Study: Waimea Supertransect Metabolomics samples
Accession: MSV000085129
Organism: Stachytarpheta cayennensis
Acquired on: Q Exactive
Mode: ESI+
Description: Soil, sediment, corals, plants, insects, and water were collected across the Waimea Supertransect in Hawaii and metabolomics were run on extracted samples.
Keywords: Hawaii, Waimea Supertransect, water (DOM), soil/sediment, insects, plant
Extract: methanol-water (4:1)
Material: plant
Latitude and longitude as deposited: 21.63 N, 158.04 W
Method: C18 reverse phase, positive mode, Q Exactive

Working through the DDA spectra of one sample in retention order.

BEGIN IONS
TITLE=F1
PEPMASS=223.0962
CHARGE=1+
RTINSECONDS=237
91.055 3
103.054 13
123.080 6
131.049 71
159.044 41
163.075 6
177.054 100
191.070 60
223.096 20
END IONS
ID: Ion C12H15O4+, likely [M+H]+ of C12H14O4; structure open. (p = 0.91).
Fragment ions: m/z 223.096 precursor; m/z 191.070 C11H11O3+; m/z 177.054 C10H9O3+; m/z 163.075 C10H11O2+; m/z 159.044 C10H7O2+; m/z 131.049 C9H7O+; m/z 123.080 C8H11O+; m/z 103.054 C8H7+
Ranked candidates for C12H14O4 [M+H]+: dimethyl 2-benzylpropanedioate, COC(=O)C(Cc1ccccc1)C(=O)OC 6%; dimethyl 3,3a,6,6a-tetrahydropentalene-1,4-dicarboxylate, COC(=O)C1=CCC2C(C(=O)OC)=CCC12 4%; none of these 90%

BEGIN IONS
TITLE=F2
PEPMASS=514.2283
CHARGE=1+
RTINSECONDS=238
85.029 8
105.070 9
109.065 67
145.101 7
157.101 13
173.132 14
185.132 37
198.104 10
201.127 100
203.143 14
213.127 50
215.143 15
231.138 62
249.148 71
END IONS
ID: Ion C24H36NO11+, likely [M+NH4]+ of C24H32O11; structure open. (p = 0.95).
Fragment ions: m/z 249.148 C15H21O3+; m/z 231.138 C15H19O2+; m/z 215.143 C15H19O+; m/z 213.127 C15H17O+; m/z 203.143 C14H19O+; m/z 201.127 C14H17O+; m/z 185.132 C14H17+; m/z 173.132 C13H17+; m/z 157.101 C12H13+; m/z 145.101 C11H13+; m/z 109.065 C7H9O+; m/z 105.070 C8H9+; m/z 85.029 C4H5O2+

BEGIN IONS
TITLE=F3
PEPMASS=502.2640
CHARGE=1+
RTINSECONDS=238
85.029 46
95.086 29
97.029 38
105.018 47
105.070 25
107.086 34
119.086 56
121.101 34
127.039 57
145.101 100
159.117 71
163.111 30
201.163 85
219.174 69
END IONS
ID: Ion C24H40NO10+, likely [M+NH4]+ of C24H36O10; structure open. Likely class: Prenol lipids. (p = 0.99).
Fragment ions: m/z 219.174 C15H23O+; m/z 201.163 C15H21+; m/z 163.111 C11H15O+; m/z 159.117 C12H15+; m/z 145.101 C11H13+; m/z 127.039 C6H7O3+; m/z 121.101 C9H13+; m/z 119.086 C9H11+; m/z 107.086 C8H11+; m/z 105.070 C8H9+; m/z 105.018 C3H5O4+; m/z 97.029 C5H5O2+; m/z 95.086 C7H11+; m/z 85.029 C4H5O2+

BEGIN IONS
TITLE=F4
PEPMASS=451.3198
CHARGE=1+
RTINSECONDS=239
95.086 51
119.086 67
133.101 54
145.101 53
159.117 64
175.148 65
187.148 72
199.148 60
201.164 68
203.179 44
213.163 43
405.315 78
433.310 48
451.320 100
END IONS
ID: Composition C30H43O3+; not identified further. Likely class: Prenol lipids. (p = 1.00).
Fragment ions: m/z 451.320 precursor; m/z 433.310 C30H41O2+; m/z 405.315 C29H41O+; m/z 213.163 C16H21+; m/z 203.179 C15H23+; m/z 201.164 C15H21+; m/z 199.148 C15H19+; m/z 187.148 C14H19+; m/z 175.148 C13H19+; m/z 159.117 C12H15+; m/z 145.101 C11H13+; m/z 133.101 C10H13+; m/z 119.086 C9H11+; m/z 95.086 C7H11+

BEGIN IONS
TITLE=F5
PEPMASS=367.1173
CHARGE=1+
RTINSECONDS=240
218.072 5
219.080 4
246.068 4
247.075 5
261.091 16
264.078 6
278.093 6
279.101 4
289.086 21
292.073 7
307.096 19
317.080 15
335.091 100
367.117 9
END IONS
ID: Ion C21H19O6+, likely [M+H]+ of C21H18O6; structure open. (p = 0.79).
Fragment ions: m/z 367.117 precursor; m/z 335.091 C20H15O5+; m/z 317.080 C20H13O4+; m/z 307.096 C19H15O4+; m/z 289.086 C19H13O3+; m/z 279.101 C18H15O3+; m/z 261.091 C18H13O2+; m/z 247.075 C17H11O2+; m/z 219.080 C16H11O+

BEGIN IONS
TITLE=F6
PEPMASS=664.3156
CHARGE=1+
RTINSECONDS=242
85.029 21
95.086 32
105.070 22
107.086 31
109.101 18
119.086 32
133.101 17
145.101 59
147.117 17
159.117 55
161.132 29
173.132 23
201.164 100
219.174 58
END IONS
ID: Ion C30H50NO15+, likely [M+NH4]+ of C30H46O15; structure open. Likely class: Prenol lipids. (p = 0.97).
Fragment ions: m/z 219.174 C15H23O+; m/z 201.164 C15H21+; m/z 173.132 C13H17+; m/z 161.132 C12H17+; m/z 159.117 C12H15+; m/z 147.117 C11H15+; m/z 145.101 C11H13+; m/z 133.101 C10H13+; m/z 119.086 C9H11+; m/z 109.101 C8H13+; m/z 107.086 C8H11+; m/z 105.070 C8H9+; m/z 95.086 C7H11+; m/z 85.029 C4H5O2+

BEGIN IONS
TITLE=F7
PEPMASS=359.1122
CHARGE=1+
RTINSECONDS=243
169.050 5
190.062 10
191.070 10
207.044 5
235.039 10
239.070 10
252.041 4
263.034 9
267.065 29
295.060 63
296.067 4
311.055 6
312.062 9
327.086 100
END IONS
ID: Ion C19H19O7+, likely [M+H]+ of C19H18O7; structure open. (p = 0.96).
Fragment ions: m/z 327.086 C18H15O6+; m/z 311.055 C17H11O6+; m/z 295.060 C17H11O5+; m/z 267.065 C16H11O4+; m/z 239.070 C15H11O3+; m/z 191.070 C11H11O3+; m/z 190.062 C11H10O3+•; m/z 169.050 C8H9O4+

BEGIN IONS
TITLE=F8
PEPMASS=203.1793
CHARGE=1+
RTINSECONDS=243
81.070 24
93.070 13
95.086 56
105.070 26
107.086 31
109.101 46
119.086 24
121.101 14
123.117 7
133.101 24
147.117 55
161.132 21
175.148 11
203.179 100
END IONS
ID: Composition C15H23+; not identified further. (p = 1.00).
Fragment ions: m/z 203.179 precursor; m/z 175.148 C13H19+; m/z 161.132 C12H17+; m/z 147.117 C11H15+; m/z 133.101 C10H13+; m/z 123.117 C9H15+; m/z 121.101 C9H13+; m/z 119.086 C9H11+; m/z 109.101 C8H13+; m/z 107.086 C8H11+; m/z 105.070 C8H9+; m/z 95.086 C7H11+; m/z 93.070 C7H9+; m/z 81.070 C6H9+

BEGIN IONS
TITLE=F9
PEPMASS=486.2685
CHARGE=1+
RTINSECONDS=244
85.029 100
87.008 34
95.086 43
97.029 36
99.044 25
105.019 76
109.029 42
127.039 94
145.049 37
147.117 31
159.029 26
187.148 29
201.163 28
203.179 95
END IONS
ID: Ion C24H40NO9+, likely [M+NH4]+ of C24H36O9; structure open. Likely class: Prenol lipids. (p = 0.97).
Fragment ions: m/z 203.179 C15H23+; m/z 201.163 C15H21+; m/z 187.148 C14H19+; m/z 159.029 C6H7O5+; m/z 147.117 C11H15+; m/z 145.049 C6H9O4+; m/z 127.039 C6H7O3+; m/z 109.029 C6H5O2+; m/z 105.019 C3H5O4+; m/z 99.044 C5H7O2+; m/z 97.029 C5H5O2+; m/z 95.086 C7H11+; m/z 87.008 C3H3O3+; m/z 85.029 C4H5O2+

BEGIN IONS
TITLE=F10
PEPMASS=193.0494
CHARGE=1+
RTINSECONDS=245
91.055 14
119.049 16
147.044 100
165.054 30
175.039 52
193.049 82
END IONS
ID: Composition C10H9O4+; not identified further. (p = 1.00).
Fragment ions: m/z 193.049 precursor; m/z 175.039 C10H7O3+; m/z 165.054 C9H9O3+; m/z 147.044 C9H7O2+; m/z 119.049 C8H7O+; m/z 91.055 C7H7+

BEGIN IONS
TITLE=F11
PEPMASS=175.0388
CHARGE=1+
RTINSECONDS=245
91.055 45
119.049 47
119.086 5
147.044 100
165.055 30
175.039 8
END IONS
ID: Composition C10H7O3+; not identified further. (p = 1.00).
Fragment ions: m/z 175.039 precursor; m/z 147.044 C9H7O2+; m/z 119.049 C8H7O+; m/z 91.055 C7H7+

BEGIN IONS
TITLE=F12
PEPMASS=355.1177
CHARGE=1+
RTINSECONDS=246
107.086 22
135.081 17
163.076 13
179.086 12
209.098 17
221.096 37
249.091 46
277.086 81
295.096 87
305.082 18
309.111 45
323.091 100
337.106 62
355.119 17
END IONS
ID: Composition C20H19O6+; not identified further. (p = 0.99).
Fragment ions: m/z 355.119 precursor; m/z 337.106 C20H17O5+; m/z 323.091 C19H15O5+; m/z 305.082 C19H13O4+; m/z 277.086 C18H13O3+; m/z 249.091 C17H13O2+; m/z 221.096 C16H13O+; m/z 179.086 C14H11+; m/z 163.076 C10H11O2+; m/z 135.081 C9H11O+; m/z 107.086 C8H11+

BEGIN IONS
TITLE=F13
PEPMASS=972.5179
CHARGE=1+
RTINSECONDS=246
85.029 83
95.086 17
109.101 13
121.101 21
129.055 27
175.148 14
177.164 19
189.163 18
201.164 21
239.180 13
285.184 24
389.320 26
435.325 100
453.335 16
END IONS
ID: Ion C48H78NO19+, likely [M+NH4]+ of C48H74O19; structure open. (p = 0.98).
Fragment ions: m/z 435.325 C30H43O2+; m/z 389.320 C29H41+; m/z 285.184 C19H25O2+; m/z 239.180 C18H23+; m/z 201.164 C15H21+; m/z 189.163 C14H21+; m/z 177.164 C13H21+; m/z 175.148 C13H19+; m/z 129.055 C6H9O3+; m/z 121.101 C9H13+; m/z 109.101 C8H13+; m/z 95.086 C7H11+; m/z 85.029 C4H5O2+
Ranked candidates for C48H74O19 [M+NH4]+: CC1OC(OC2C(OC3C(OC4CCC5(C)C(CCC6(C)C5CC=C5C7CC8(C)CC(OC8=O)C7(C)CCC56C)C4(C)CO)OC(C(=O)O)C(O)C3O)OC(CO)C(O)C2O)C(O)C(O)C1O 32%; Dumortierinoside A, CC1OC(OC2C(OC3C(OC4CCC5(C)C(CCC6(C)C5CC=C5C7CC(C)(C)CC(O)C78CC(OC8=O)C56C)C4(C)C)OC(C(=O)O)C(O)C3O)OC(CO)C(O)C2O)C(O)C(O)C1O 6%; CC1OC(OC2C(OC3C(OC4CCC5(C)C(CCC6(C)C5CC=C5C7CC(C)(C(=O)O)CC(=O)C7(C)CCC56C)C4(C)C)OC(C(=O)O)C(O)C3O)OC(CO)C(O)C2O)C(O)C(O)C1O 6%; none of these 56%

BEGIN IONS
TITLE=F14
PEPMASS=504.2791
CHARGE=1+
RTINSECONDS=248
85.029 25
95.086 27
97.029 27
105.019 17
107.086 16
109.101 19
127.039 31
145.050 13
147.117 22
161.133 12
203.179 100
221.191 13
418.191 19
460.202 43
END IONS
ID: Ion C24H42NO10+, likely [M+NH4]+ of C24H38O10; structure open. Likely class: Prenol lipids. (p = 0.97).
Fragment ions: m/z 221.191 C15H25O+; m/z 203.179 C15H23+; m/z 161.133 C12H17+; m/z 147.117 C11H15+; m/z 145.050 C6H9O4+; m/z 127.039 C6H7O3+; m/z 109.101 C8H13+; m/z 107.086 C8H11+; m/z 105.019 C3H5O4+; m/z 97.029 C5H5O2+; m/z 95.086 C7H11+; m/z 85.029 C4H5O2+

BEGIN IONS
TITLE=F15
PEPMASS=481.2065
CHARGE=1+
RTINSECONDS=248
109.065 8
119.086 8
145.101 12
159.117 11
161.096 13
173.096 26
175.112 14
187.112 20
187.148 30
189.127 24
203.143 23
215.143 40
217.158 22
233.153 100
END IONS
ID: Composition C24H33O10+; not identified further. Likely class: Prenol lipids. (p = 0.99).
Fragment ions: m/z 233.153 C15H21O2+; m/z 217.158 C15H21O+; m/z 215.143 C15H19O+; m/z 203.143 C14H19O+; m/z 189.127 C13H17O+; m/z 187.148 C14H19+; m/z 187.112 C13H15O+; m/z 175.112 C12H15O+; m/z 173.096 C12H13O+; m/z 161.096 C11H13O+; m/z 159.117 C12H15+; m/z 145.101 C11H13+; m/z 119.086 C9H11+; m/z 109.065 C7H9O+

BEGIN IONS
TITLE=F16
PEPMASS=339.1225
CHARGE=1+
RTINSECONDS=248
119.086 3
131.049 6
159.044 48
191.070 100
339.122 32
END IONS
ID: Composition C20H19O5+; not identified further. (p = 0.99).
Fragment ions: m/z 339.122 precursor; m/z 191.070 C11H11O3+; m/z 159.044 C10H7O2+; m/z 131.049 C9H7O+

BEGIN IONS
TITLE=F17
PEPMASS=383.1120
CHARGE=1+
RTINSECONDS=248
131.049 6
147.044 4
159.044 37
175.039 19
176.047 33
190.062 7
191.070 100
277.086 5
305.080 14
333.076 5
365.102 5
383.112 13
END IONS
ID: Composition C21H19O7+; not identified further. (p = 1.00).
Fragment ions: m/z 383.112 precursor; m/z 365.102 C21H17O6+; m/z 333.076 C20H13O5+; m/z 305.080 C19H13O4+; m/z 277.086 C18H13O3+; m/z 191.070 C11H11O3+; m/z 176.047 C10H8O3+•; m/z 175.039 C10H7O3+; m/z 159.044 C10H7O2+; m/z 147.044 C9H7O2+; m/z 131.049 C9H7O+

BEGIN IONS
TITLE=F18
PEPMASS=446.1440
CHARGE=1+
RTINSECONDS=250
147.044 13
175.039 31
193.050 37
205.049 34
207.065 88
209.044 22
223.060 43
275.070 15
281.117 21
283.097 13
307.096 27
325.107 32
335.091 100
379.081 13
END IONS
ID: Composition C22H24NO9+; not identified further. (p = 0.92).
Fragment ions: m/z 379.081 C21H15O7+; m/z 335.091 C20H15O5+; m/z 325.107 C19H17O5+; m/z 307.096 C19H15O4+; m/z 283.097 C17H15O4+; m/z 281.117 C18H17O3+; m/z 223.060 C11H11O5+; m/z 209.044 C10H9O5+; m/z 207.065 C11H11O4+; m/z 205.049 C11H9O4+; m/z 193.050 C10H9O4+; m/z 175.039 C10H7O3+; m/z 147.044 C9H7O2+

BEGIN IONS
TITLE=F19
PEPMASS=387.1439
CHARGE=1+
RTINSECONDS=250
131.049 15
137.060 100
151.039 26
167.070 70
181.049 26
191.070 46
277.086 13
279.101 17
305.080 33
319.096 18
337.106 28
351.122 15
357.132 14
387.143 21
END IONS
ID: Composition C21H23O7+; not identified further. (p = 1.00).
Fragment ions: m/z 387.143 precursor; m/z 351.122 C21H19O5+; m/z 319.096 C20H15O4+; m/z 305.080 C19H13O4+; m/z 279.101 C18H15O3+; m/z 277.086 C18H13O3+; m/z 191.070 C11H11O3+; m/z 181.049 C9H9O4+; m/z 167.070 C9H11O3+; m/z 151.039 C8H7O3+; m/z 137.060 C8H9O2+; m/z 131.049 C9H7O+

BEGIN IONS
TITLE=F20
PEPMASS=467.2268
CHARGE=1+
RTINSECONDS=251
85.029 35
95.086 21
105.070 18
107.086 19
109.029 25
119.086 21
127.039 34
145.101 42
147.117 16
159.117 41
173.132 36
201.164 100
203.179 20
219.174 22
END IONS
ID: Composition C24H35O9+; not identified further. Likely class: Prenol lipids. (p = 0.99).
Fragment ions: m/z 219.174 C15H23O+; m/z 203.179 C15H23+; m/z 201.164 C15H21+; m/z 173.132 C13H17+; m/z 159.117 C12H15+; m/z 147.117 C11H15+; m/z 145.101 C11H13+; m/z 127.039 C6H7O3+; m/z 119.086 C9H11+; m/z 109.029 C6H5O2+; m/z 107.086 C8H11+; m/z 105.070 C8H9+; m/z 95.086 C7H11+; m/z 85.029 C4H5O2+

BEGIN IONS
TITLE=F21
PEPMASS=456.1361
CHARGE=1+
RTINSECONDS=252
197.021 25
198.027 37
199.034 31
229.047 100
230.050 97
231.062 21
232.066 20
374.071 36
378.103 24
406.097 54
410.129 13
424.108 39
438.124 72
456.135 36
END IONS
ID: Formula C16H16F3N9O4 ([M+H]+), rings plus double bonds: 12. No structure assigned.
Fragment ions: m/z 456.135 precursor; m/z 438.124 C16H15F3N9O3+; m/z 424.108 C15H13F3N9O3+; m/z 410.129 C15H15F3N9O2+; m/z 406.097 C15H11F3N9O2+; m/z 378.103 C14H11F3N9O+; m/z 374.071 C14H7F3N9O+

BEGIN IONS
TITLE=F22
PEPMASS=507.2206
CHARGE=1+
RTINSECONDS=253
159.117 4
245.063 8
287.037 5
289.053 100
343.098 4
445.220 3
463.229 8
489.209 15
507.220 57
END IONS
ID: Ion C24H36NaO10+, likely [M+Na]+ of C24H36O10; structure open. Likely class: Prenol lipids. (p = 0.99).
Fragment ions: m/z 507.220 precursor; m/z 489.209 C24H34NaO9+; m/z 463.229 C23H36NaO8+; m/z 289.053 C9H14NaO9+; m/z 287.037 C9H12NaO9+; m/z 245.063 C8H14NaO7+; m/z 159.117 C12H15+

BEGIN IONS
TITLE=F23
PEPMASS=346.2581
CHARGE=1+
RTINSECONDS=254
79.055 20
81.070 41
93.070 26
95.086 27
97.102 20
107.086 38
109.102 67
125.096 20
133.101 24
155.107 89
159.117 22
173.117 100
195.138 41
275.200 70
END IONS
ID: Ion C18H36NO5+, likely [M+NH4]+ of C18H32O5; structure open. Likely class: Fatty Acyls. (p = 0.99).
Fragment ions: m/z 275.200 C18H27O2+; m/z 173.117 C9H17O3+; m/z 159.117 C12H15+; m/z 155.107 C9H15O2+; m/z 133.101 C10H13+; m/z 125.096 C8H13O+; m/z 109.102 C8H13+; m/z 107.086 C8H11+; m/z 97.102 C7H13+; m/z 95.086 C7H11+; m/z 93.070 C7H9+; m/z 81.070 C6H9+; m/z 79.055 C6H7+

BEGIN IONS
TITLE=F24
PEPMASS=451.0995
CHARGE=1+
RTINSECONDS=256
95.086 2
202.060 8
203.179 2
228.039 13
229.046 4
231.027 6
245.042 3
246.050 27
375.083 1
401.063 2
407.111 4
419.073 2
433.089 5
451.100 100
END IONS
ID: Ion C22H20NaO9+, likely [M+Na]+ of C22H20O9; structure open. (p = 0.95).
Fragment ions: m/z 451.100 precursor; m/z 433.089 C22H18NaO8+; m/z 419.073 C21H16NaO8+; m/z 407.111 C21H20NaO7+; m/z 375.083 C20H16NaO6+; m/z 246.050 C11H11NaO5+•; m/z 245.042 C11H10NaO5+; m/z 231.027 C10H8NaO5+; m/z 229.046 C11H10NaO4+; m/z 228.039 C11H9NaO4+•; m/z 202.060 C10H11NaO3+•; m/z 95.086 C7H11+

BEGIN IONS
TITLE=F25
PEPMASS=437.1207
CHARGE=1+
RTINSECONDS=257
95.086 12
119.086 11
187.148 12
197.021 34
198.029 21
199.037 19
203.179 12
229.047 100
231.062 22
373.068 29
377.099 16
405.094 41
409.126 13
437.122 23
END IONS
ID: Ion C22H22NaO8+, likely [M+Na]+ of C22H22O8; structure open. (p = 0.95).
Fragment ions: m/z 437.122 precursor; m/z 409.126 C21H22NaO7+; m/z 405.094 C21H18NaO7+; m/z 377.099 C20H18NaO6+; m/z 231.062 C11H12NaO4+; m/z 229.047 C11H10NaO4+; m/z 199.037 C10H8NaO3+; m/z 198.029 C10H7NaO3+•; m/z 197.021 C10H6NaO3+; m/z 187.148 C14H19+; m/z 119.086 C9H11+; m/z 95.086 C7H11+

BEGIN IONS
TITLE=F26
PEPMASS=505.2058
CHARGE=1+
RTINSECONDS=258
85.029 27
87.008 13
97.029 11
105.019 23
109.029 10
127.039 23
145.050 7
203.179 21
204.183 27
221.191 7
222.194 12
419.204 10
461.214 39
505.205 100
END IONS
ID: Ion C24H34NaO10+, likely [M+Na]+ of C24H34O10; structure open. (p = 0.96).
Fragment ions: m/z 505.205 precursor; m/z 461.214 C23H34NaO8+; m/z 419.204 C21H32NaO7+; m/z 221.191 C15H25O+; m/z 203.179 C15H23+; m/z 145.050 C6H9O4+; m/z 127.039 C6H7O3+; m/z 109.029 C6H5O2+; m/z 105.019 C3H5O4+; m/z 97.029 C5H5O2+; m/z 87.008 C3H3O3+; m/z 85.029 C4H5O2+

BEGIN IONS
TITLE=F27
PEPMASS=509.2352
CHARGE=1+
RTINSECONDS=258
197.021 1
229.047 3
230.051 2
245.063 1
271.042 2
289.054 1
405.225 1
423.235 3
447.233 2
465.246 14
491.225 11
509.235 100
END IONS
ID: Ion C24H38NaO10+, likely [M+Na]+ of C24H38O10; structure open. (p = 0.95).
Fragment ions: m/z 509.235 precursor; m/z 491.225 C24H36NaO9+; m/z 465.246 C23H38NaO8+; m/z 423.235 C21H36NaO7+; m/z 405.225 C21H34NaO6+; m/z 289.054 C9H14NaO9+; m/z 271.042 C9H12NaO8+; m/z 245.063 C8H14NaO7+; m/z 229.047 C11H10NaO4+

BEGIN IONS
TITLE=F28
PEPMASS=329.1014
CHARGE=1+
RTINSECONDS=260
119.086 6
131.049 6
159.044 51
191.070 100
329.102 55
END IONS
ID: Ion formula probably C18H17O6+. (p = 0.81).
Fragment ions: m/z 329.102 precursor; m/z 191.070 C11H11O3+; m/z 159.044 C10H7O2+; m/z 131.049 C9H7O+; m/z 119.086 C9H11+

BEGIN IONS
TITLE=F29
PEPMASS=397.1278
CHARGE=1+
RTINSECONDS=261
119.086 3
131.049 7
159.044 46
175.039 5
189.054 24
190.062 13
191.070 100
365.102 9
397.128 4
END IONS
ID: Composition C22H21O7+; not identified further. (p = 0.99).
Fragment ions: m/z 397.128 precursor; m/z 365.102 C21H17O6+; m/z 191.070 C11H11O3+; m/z 190.062 C11H10O3+•; m/z 189.054 C11H9O3+; m/z 175.039 C10H7O3+; m/z 159.044 C10H7O2+; m/z 131.049 C9H7O+

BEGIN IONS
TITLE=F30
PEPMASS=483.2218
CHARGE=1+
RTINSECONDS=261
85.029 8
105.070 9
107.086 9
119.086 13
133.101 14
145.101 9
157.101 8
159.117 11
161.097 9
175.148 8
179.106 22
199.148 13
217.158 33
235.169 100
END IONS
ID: Composition C24H35O10+; not identified further. Likely class: Prenol lipids. (p = 0.97).
Fragment ions: m/z 235.169 C15H23O2+; m/z 217.158 C15H21O+; m/z 199.148 C15H19+; m/z 179.106 C11H15O2+; m/z 175.148 C13H19+; m/z 161.097 C11H13O+; m/z 159.117 C12H15+; m/z 157.101 C12H13+; m/z 145.101 C11H13+; m/z 133.101 C10H13+; m/z 119.086 C9H11+; m/z 107.086 C8H11+; m/z 105.070 C8H9+; m/z 85.029 C4H5O2+
